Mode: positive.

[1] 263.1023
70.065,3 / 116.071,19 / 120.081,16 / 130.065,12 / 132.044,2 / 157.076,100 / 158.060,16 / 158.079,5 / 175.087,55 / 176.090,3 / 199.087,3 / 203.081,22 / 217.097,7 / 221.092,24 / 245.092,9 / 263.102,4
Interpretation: Ion formula C13H15N2O4+; adduct and structure open. Class: Indoles and derivatives. (p = 1.00). Observed at 113 s.

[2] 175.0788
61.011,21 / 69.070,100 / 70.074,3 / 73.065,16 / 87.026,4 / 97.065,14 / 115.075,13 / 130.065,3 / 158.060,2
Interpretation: Ion formula C8H15O2S+; adduct and structure open. (p = 0.94). Observed at 112 s.

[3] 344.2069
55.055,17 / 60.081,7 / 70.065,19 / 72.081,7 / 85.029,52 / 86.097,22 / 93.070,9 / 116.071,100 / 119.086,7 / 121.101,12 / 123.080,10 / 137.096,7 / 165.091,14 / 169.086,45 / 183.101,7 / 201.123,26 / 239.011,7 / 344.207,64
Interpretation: Fragments are those of a acylcarnitine. Mass fits CAR 10:2;O2, C17H29NO6, as [M+H]+. Observed at 117 s.

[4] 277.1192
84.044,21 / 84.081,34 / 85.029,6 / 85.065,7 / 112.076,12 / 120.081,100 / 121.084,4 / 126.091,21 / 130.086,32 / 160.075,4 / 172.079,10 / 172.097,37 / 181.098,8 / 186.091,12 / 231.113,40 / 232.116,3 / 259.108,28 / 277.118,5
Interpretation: C14H17N2O4+; most likely C14H16N2O4 as [M+H]+. No structure assigned. Class: Carboxylic acids and derivatives. (p = 0.97). Observed at 118 s.
Ranked candidates for C14H16N2O4 [M+H]+: 3-(5-benzyl-3,6-dioxopiperazin-2-yl)propanoic acid, O=C(O)CCC1NC(=O)C(Cc2ccccc2)NC1=O, p=17% | none of these, p=83%

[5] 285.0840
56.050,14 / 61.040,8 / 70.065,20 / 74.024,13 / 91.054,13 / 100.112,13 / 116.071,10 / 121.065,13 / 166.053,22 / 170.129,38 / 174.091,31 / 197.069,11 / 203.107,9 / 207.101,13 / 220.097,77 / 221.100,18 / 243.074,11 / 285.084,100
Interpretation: C13H14N2NaO4+; most likely C13H14N2O4 as [M+Na]+. No structure assigned. Class: Indoles and derivatives. This ion alone may not settle the call. (p = 0.92). Observed at 112 s.

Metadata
Organism: Homo sapiens
Acquired on: Q Exactive
Sample: clinical group: no diabetes, overweight; material: urine; method: C18 RP-UHPLC, positive mode, Q Exactive
Study: IIN - Seed Urine Data
